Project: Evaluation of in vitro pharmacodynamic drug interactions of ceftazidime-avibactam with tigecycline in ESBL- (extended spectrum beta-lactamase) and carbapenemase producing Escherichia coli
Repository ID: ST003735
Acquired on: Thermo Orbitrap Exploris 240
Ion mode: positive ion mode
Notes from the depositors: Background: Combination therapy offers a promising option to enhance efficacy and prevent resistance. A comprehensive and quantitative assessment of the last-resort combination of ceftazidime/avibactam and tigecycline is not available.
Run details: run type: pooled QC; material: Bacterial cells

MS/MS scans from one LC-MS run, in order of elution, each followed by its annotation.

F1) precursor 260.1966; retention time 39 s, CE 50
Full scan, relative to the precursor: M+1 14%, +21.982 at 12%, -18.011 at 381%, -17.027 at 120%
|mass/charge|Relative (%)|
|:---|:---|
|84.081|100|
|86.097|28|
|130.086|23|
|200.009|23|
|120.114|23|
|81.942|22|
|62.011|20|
Ion C12H26N3O3+, likely [M+H]+ of C12H25N3O3; structure open. Likely class: Carboxylic acids and derivatives. Confidence 0.92.
Ranked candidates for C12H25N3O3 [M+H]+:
leucyllysine, CC(C)CC(N)C(=O)NC(CCCCN)C(=O)O (10%)
2-amino-6-[(2-amino-4-methylpentanoyl)amino]hexanoic acid, CC(C)CC(N)C(=O)NCCCCC(N)C(=O)O (5%)
something else (85%)
Peak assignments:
84.081 C5H10N+
86.097 C5H12N+
130.086 C6H12NO2+

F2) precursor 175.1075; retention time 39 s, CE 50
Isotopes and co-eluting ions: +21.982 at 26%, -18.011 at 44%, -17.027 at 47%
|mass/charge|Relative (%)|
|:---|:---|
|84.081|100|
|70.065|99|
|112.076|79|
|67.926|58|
Ion C7H15N2O3+, likely [M+H]+ of C7H14N2O3; structure open. Likely class: Carboxylic acids and derivatives. Confidence 0.91.
Ranked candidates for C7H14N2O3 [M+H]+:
N-epsilon-Formyl-L-lysine, NC(CCCCNC=O)C(=O)O (16%)
2,5-diamino-6-oxoheptanoic acid, CC(=O)C(N)CCC(N)C(=O)O (4%)
something else (80%)
Peak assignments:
70.065 C4H8N+
84.081 C5H10N+ (loss of C2H5NO3)
112.076 C6H10NO+ (loss of CH5NO2)

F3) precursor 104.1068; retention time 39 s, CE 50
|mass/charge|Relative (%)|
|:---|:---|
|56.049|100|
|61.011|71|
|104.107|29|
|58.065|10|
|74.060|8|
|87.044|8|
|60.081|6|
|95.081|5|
Ion formula C5H14NO+; adduct and structure open. Likely class: Organonitrogen compounds. Confidence 0.98.
Peak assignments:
56.049 C3H6N+ (loss of C2H8O)
58.065 C3H8N+ (loss of C2H6O)
60.081 C3H10N+ (loss of C2H4O)
74.060 C3H8NO+ (loss of C2H6)
104.107 C5H14NO+ (precursor)

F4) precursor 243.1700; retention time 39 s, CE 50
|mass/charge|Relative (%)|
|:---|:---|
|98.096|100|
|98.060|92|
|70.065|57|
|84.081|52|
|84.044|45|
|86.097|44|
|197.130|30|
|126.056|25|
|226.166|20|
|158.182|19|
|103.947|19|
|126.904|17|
Ion formula C12H23N2O3+; adduct and structure open. Confidence 0.96.
Peak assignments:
70.065 C4H8N+
84.044 C4H6NO+
84.081 C5H10N+
86.097 C5H12N+
98.060 C5H8NO+
98.096 C6H12N+

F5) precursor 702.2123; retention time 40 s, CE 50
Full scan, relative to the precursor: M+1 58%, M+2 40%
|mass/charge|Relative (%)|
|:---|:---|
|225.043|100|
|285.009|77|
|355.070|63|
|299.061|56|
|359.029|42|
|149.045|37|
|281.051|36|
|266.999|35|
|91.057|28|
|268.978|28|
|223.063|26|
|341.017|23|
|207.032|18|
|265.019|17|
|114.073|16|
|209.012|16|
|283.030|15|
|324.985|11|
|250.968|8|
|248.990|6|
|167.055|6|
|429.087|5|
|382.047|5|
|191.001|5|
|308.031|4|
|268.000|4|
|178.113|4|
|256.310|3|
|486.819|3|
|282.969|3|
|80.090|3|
No confident match or formula.

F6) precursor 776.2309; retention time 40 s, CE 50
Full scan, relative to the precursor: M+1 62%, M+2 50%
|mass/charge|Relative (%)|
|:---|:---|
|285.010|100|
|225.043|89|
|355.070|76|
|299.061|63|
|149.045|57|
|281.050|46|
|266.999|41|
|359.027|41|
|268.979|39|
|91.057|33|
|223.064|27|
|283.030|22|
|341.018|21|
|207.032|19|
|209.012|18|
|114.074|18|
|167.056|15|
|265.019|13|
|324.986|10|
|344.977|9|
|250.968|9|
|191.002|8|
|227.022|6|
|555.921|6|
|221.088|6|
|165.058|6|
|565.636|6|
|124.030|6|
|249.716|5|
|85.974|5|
No annotation.

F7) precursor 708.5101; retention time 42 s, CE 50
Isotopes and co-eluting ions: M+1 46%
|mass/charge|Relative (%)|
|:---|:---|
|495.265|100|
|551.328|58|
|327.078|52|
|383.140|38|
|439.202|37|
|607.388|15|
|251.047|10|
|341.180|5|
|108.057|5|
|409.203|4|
No annotation.

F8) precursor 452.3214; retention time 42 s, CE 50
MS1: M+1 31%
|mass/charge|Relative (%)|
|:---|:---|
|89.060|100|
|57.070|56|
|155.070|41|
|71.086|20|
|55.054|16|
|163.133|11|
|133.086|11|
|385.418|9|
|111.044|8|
[M+NH4]+ of C22H42O8: Bis[2-(2-butoxyethoxy)ethyl] hexandioate, CCCCOCCOCCOC(=O)CCCCC(=O)OCCOCCOCCCC, or an isomer much like it. Confidence 0.92.
Ranked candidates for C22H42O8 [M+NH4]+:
Bis[2-(2-butoxyethoxy)ethyl] hexandioate, CCCCOCCOCCOC(=O)CCCCC(=O)OCCOCCOCCCC (40%)
something else (60%)
Peak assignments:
55.054 C4H7+
57.070 C4H9+
71.086 C5H11+
89.060 C4H9O2+
111.044 C6H7O2+
133.086 C6H13O3+
155.070 C8H11O3+
163.133 C8H19O3+

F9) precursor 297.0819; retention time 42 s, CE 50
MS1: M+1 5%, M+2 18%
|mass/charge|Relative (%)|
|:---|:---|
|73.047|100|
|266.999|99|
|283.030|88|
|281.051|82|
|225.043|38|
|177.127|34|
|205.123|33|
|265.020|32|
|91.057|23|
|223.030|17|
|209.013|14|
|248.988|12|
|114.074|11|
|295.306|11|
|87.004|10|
No confident match or formula.

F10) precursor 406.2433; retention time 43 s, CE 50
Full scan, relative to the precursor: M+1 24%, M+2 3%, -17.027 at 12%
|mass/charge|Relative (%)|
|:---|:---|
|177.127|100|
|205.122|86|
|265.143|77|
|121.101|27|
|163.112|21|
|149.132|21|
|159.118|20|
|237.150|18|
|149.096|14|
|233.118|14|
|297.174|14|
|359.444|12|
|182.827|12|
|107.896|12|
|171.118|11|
Ion formula C19H36NO8+; adduct and structure open. This ion alone may not settle the call. Confidence 0.90.
Peak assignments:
121.101 C9H13+
149.096 C10H13O+
149.132 C11H17+
159.118 C12H15+
163.112 C11H15O+
177.127 C12H17O+
205.122 C13H17O2+

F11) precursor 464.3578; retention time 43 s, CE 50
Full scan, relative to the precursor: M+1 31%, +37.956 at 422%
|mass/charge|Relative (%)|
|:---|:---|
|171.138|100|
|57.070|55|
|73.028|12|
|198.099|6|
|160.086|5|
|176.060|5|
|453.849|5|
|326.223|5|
C24H46O7, seen as [M+NH4]+; assigned to Tetraethylene glycol di(2-ethylhexanoate), CCCCC(CC)C(=O)OCCOCCOCCOCCOC(=O)C(CC)CCCC. Likely class: Fatty Acyls. Confidence 0.90.
Ranked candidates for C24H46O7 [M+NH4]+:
Tetraethylene glycol di(2-ethylhexanoate), CCCCC(CC)C(=O)OCCOCCOCCOCCOC(=O)C(CC)CCCC (90%)
something else (10%)
Peak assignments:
57.070 C4H9+
73.028 C3H5O2+
171.138 C10H19O2+

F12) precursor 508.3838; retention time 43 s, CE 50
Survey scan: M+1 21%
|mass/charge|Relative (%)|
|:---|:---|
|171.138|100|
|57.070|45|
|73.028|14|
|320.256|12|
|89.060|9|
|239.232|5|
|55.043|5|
Ion formula C26H54NO8+; adduct and structure open. Confidence 0.98.
Peak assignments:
57.070 C4H9+
73.028 C3H5O2+
89.060 C4H9O2+
171.138 C10H19O2+

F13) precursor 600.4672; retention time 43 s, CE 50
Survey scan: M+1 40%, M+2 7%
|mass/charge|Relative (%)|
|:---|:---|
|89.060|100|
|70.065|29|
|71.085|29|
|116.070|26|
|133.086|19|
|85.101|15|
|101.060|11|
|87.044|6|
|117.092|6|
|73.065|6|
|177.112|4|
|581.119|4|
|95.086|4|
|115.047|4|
Ion formula C30H66NO10+; adduct and structure open. Likely class: Organooxygen compounds. Confidence 1.00.
Peak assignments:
71.085 C5H11+
73.065 C4H9O+
85.101 C6H13+
87.044 C4H7O2+
89.060 C4H9O2+
101.060 C5H9O2+
117.092 C6H13O2+
133.086 C6H13O3+
177.112 C8H17O4+

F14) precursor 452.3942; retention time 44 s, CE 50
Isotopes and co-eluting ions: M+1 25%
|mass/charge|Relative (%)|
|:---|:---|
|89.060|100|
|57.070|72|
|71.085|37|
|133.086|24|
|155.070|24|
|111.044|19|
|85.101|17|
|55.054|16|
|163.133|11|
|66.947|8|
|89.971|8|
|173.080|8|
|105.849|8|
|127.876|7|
Ion C24H54NO6+, likely [M+NH4]+ of C24H50O6; structure open. Likely class: Organooxygen compounds. Confidence 0.94.
Ranked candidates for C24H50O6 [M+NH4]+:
CCCCCCCCCCCCCCOCCOCCOCCOCCOCCO (46%)
something else (54%)
Peak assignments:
55.054 C4H7+
57.070 C4H9+
71.085 C5H11+
85.101 C6H13+
111.044 C6H7O2+
155.070 C8H11O3+
163.133 C8H19O3+
173.080 C8H13O4+

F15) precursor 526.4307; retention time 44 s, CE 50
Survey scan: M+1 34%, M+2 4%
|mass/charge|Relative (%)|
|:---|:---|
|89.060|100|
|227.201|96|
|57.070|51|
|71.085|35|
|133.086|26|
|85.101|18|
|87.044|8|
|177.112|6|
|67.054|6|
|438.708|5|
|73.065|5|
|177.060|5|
Ion C27H60NO8+, likely [M+NH4]+ of C27H56O8; structure open. Likely class: Organooxygen compounds. Confidence 0.95.
Ranked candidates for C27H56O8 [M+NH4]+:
CCCCCCCCCCCCCOCCOCCOCCOCCOCCOCCOCCO (45%)
CC(C)CCCCCCCCCCOCCOCCOCCOCCOCCOCCOCCO (8%)
CCCCCCCCCCCOCCOCCOCCOCCOCCOCCOCCOCC (in silico) (4%)
CCCCCCCCCCCCOCC(C)OCCOCCOCCOCCOCCOCCO (3%)
something else (40%)
Peak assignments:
57.070 C4H9+
67.054 C5H7+
71.085 C5H11+
73.065 C4H9O+
85.101 C6H13+
87.044 C4H7O2+
227.201 C14H27O2+

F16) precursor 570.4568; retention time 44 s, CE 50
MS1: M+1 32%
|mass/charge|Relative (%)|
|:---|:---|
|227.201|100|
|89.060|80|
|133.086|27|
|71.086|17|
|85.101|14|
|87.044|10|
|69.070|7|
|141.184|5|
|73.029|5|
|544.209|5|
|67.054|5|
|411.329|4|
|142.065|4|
Ion C29H64NO9+, likely [M+NH4]+ of C29H60O9; structure open. Confidence 0.92.
Ranked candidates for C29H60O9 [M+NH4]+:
CCCCCCCCCCCCCOCCOCCOCCOCCOCCOCCOCCOCCO (26%)
CC(C)CCCCCCCCCCOCCOCCOCCOCCOCCOCCOCCOCCO (6%)
CCCCCCCCCCOCCOCCOCCOCCOCCOCCOCCOCCOC(C)C (5%)
CCCCCCCCCCCOCCOCCOCCOCCOCCOCCOCCOCCOCC (in silico) (3%)
something else (60%)
Peak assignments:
67.054 C5H7+
69.070 C5H9+
71.086 C5H11+
73.029 C3H5O2+
85.101 C6H13+
87.044 C4H7O2+
89.060 C4H9O2+
133.086 C6H13O3+
227.201 C14H27O2+

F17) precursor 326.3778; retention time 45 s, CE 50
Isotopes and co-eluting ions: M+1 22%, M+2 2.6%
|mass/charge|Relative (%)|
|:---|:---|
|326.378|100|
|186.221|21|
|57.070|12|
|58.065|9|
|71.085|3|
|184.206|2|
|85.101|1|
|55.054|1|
Ion formula C22H48N+; adduct and structure open. Likely class: Organonitrogen compounds. Confidence 1.00.
Peak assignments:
57.070 C4H9+
58.065 C3H8N+
71.085 C5H11+
85.101 C6H13+
184.206 C12H26N+
186.221 C12H28N+
326.378 C22H48N+ (precursor)

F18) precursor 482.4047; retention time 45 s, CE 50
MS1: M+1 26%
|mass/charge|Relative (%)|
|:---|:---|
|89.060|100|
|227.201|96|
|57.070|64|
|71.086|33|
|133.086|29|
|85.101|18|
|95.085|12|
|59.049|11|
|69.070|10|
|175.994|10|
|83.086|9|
Ion C25H56NO7+, likely [M+NH4]+ of C25H52O7; structure open. Likely class: Organooxygen compounds. Confidence 0.90.
Ranked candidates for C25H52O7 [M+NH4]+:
CCCCCCCCCCCCCOCCOCCOCCOCCOCCOCCO (48%)
CC(C)CCCCCCCCCCOCCOCCOCCOCCOCCOCCO (7%)
something else (45%)
Peak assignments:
57.070 C4H9+
59.049 C3H7O+
69.070 C5H9+
71.086 C5H11+
83.086 C6H11+
85.101 C6H13+
95.085 C7H11+
227.201 C14H27O2+
